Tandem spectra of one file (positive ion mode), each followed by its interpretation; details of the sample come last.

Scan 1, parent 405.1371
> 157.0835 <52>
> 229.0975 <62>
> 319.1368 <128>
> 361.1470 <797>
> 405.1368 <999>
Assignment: Ion C15H26NaO11+, likely [M+Na]+ of C15H26O11; structure open. Retention 196 s.
Peaks: 157.0835 = C6H14NaO3+; 319.1368 = C12H24NaO8+ (C3H2O3 lost); 361.1470 = C14H26NaO9+ (CO2 lost); 405.1368 = precursor

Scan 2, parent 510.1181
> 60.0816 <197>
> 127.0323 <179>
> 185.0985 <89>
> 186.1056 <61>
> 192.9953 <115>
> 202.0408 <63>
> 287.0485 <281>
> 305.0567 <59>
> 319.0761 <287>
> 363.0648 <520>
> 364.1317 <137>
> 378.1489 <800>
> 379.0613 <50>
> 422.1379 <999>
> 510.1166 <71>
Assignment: No annotation. Retention 155 s.

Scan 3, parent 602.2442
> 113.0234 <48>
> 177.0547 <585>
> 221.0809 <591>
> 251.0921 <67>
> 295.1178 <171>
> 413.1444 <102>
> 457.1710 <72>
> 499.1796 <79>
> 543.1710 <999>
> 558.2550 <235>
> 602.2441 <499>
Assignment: Ion formula probably C27H40NO14+. Retention 204 s.
Peaks: 113.0234 = C5H5O3+; 177.0547 = C10H9O3+; 221.0809 = C12H13O4+; 251.0921 = C13H15O5+; 295.1178 = C15H19O6+; 413.1444 = C19H25O10+ (C8H15NO4 lost); 457.1710 = C21H29O11+ (C6H11NO3 lost); 543.1710 = C24H31O14+ (C3H9N lost); 558.2550 = C26H40NO12+ (CO2 lost); 602.2441 = precursor

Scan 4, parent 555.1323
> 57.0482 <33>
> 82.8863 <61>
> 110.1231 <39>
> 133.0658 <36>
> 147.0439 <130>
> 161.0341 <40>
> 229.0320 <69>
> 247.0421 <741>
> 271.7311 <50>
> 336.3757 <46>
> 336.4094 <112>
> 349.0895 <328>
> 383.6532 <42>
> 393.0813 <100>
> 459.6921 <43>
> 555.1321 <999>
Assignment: Ion C22H28NaO15+, likely [M+Na]+ of C22H28O15; structure open. Class: Organooxygen compounds. Retention 177 s.
Peaks: 133.0658 = C9H9O+; 147.0439 = C9H7O2+; 229.0320 = C7H10NaO7+; 247.0421 = C7H12NaO8+; 349.0895 = C15H18NaO8+; 393.0813 = C18H17O10+ (C4H11NaO5 lost); 555.1321 = precursor

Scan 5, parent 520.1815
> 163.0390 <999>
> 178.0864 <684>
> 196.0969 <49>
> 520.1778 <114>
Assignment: Ion formula C25H30NO11+; adduct and structure open. Retention 194 s.
Peaks: 163.0390 = C9H7O3+; 178.0864 = C10H12NO2+; 196.0969 = C10H14NO3+; 520.1778 = precursor

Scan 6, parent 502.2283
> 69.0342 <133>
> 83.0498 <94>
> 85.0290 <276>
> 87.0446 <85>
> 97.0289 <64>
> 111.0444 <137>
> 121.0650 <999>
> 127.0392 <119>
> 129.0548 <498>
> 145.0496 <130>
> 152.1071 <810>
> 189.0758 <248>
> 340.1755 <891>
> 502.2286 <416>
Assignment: Ion C23H36NO11+, likely [M+H]+ of C23H35NO11; structure open. Class: Organooxygen compounds. Retention 204 s.
Peaks: 69.0342 = C4H5O+; 83.0498 = C5H7O+; 85.0290 = C4H5O2+; 87.0446 = C4H7O2+; 97.0289 = C5H5O2+; 111.0444 = C6H7O2+; 121.0650 = C8H9O+; 127.0392 = C6H7O3+; 129.0548 = C6H9O3+; 145.0496 = C6H9O4+; 152.1071 = C9H14NO+; 189.0758 = C8H13O5+; 340.1755 = C17H26NO6+ (C6H10O5 lost); 502.2286 = precursor

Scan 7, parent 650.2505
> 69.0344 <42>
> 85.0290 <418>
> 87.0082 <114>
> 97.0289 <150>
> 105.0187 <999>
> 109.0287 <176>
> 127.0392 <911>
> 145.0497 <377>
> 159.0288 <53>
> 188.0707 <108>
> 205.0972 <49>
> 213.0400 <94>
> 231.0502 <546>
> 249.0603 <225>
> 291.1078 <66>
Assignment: Ion C24H44NO19+, likely [M+NH4]+ of C24H40O19; structure open. Class: Organooxygen compounds. Retention 201 s.
Peaks: 69.0344 = C4H5O+; 85.0290 = C4H5O2+; 87.0082 = C3H3O3+; 97.0289 = C5H5O2+; 105.0187 = C3H5O4+; 109.0287 = C6H5O2+; 127.0392 = C6H7O3+; 145.0497 = C6H9O4+; 159.0288 = C6H7O5+; 188.0707 = C11H10NO2+; 213.0400 = C9H9O6+; 231.0502 = C9H11O7+; 249.0603 = C9H13O8+; 291.1078 = C12H19O8+

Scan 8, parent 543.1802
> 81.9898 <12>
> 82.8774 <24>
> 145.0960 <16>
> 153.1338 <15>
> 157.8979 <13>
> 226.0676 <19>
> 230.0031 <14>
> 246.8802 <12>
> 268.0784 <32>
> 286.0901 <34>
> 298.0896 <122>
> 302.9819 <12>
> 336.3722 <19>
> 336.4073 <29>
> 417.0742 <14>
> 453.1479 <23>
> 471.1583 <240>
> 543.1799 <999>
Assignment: Ion formula C21H32N2NaO13+; adduct and structure open. This ion alone may not settle the call. Retention 188 s.
Peaks: 81.9898 = CHNNaO2+; 286.0901 = C10H17NNaO7+; 298.0896 = C11H17NNaO7+; 453.1479 = C18H26N2NaO10+ (C3H6O3 lost); 471.1583 = C18H28N2NaO11+ (C3H4O2 lost); 543.1799 = precursor

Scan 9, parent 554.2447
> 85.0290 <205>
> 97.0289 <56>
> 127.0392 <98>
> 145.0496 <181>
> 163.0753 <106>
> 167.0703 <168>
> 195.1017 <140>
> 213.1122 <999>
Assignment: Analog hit: Orcinol gentiobioside | Cc1cc(O)cc(OC2OC(COC3OC(CO)C(O)C(O)C3O)C(O)C(O)C2O)c1 | [M+NH4]+ | delta +88.0524 | +C4H8O2. Ion C23H40NO14+, neutral C23H36O14. The scaffold is a hypothesis. Retention 197 s.
Peaks: 85.0290 = C4H5O2+; 97.0289 = C5H5O2+; 127.0392 = C6H7O3+; 145.0496 = C6H9O4+; 167.0703 = C9H11O3+; 195.1017 = C11H15O3+; 213.1122 = C11H17O4+

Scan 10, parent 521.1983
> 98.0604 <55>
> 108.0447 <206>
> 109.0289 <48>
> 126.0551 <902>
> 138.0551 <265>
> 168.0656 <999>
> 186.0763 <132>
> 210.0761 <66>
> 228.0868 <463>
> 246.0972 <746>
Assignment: Ion formula C21H33N2O13+; adduct and structure open. Retention 190 s.
Peaks: 98.0604 = C5H8NO+; 108.0447 = C6H6NO+; 109.0289 = C6H5O2+; 126.0551 = C6H8NO2+; 138.0551 = C7H8NO2+; 168.0656 = C8H10NO3+; 186.0763 = C8H12NO4+; 210.0761 = C10H12NO4+; 228.0868 = C10H14NO5+; 246.0972 = C10H16NO6+
Candidates, with the chance of each: (DAG)(NAM)-None, CC(=O)NC1C(OC2C(CO)OC(O)C(NC(C)=O)C2OC(C)C(=O)O)OC(COC(C)=O)C(O)C1O as [M+H-H2O]+, p=27%; CC(=O)NC1C(OC2C3COC(O3)C(NC(C)=O)C2OC(C)C(=O)O)OC(COC(C)=O)C(O)C1O as [M+H]+ (in silico), p=9%; none of these, p=64%

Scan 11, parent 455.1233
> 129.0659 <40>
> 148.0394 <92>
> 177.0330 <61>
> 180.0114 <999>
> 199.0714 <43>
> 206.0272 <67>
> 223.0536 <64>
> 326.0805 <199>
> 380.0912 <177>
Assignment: Ion C18H23N4O8S+, likely [M+H]+ of C18H22N4O8S; structure open. Class: Carboxylic acids and derivatives. Retention 197 s.
Peaks: 129.0659 = C5H9N2O2+; 148.0394 = C8H6NO2+; 180.0114 = C8H6NO2S+; 199.0714 = C8H11N2O4+; 206.0272 = C10H8NO2S+; 223.0536 = C10H11N2O2S+; 326.0805 = C13H16N3O5S+ (C5H7NO3 lost); 380.0912 = C16H18N3O6S+ (C2H5NO2 lost)
Candidates for C18H22N4O8S [M+H]+, with the chance of each: NC(CCC(=O)NC(CSc1c(O)c(O)cc2[nH]ccc12)C(=O)NCC(=O)O)C(=O)O, p=15%; NC(CCC(=O)NC(CSc1c[nH]c2cc(O)c(O)cc12)C(=O)NCC(=O)O)C(=O)O (in silico), p=4%; NC(CCC(=O)NC(CSc1[nH]c2ccc(O)cc2c1O)C(=O)NCC(=O)O)C(=O)O (in silico), p=3%; none of these, p=78%

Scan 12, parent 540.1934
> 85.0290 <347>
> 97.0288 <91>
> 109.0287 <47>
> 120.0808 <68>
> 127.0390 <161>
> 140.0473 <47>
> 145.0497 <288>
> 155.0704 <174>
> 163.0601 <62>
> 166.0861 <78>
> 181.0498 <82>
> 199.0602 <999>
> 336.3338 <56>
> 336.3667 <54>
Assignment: Ion C21H34NO15+, likely [M+NH4]+ of C21H30O15; structure open. Class: Tannins. Retention 155 s.
Peaks: 85.0290 = C4H5O2+; 97.0288 = C5H5O2+; 109.0287 = C6H5O2+; 127.0390 = C6H7O3+; 145.0497 = C6H9O4+; 155.0704 = C8H11O3+; 163.0601 = C6H11O5+; 166.0861 = C9H12NO2+; 181.0498 = C9H9O4+; 199.0602 = C9H11O5+

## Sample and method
Study organism: Viridiplantae
MS platform: Orbitrap Fusion
This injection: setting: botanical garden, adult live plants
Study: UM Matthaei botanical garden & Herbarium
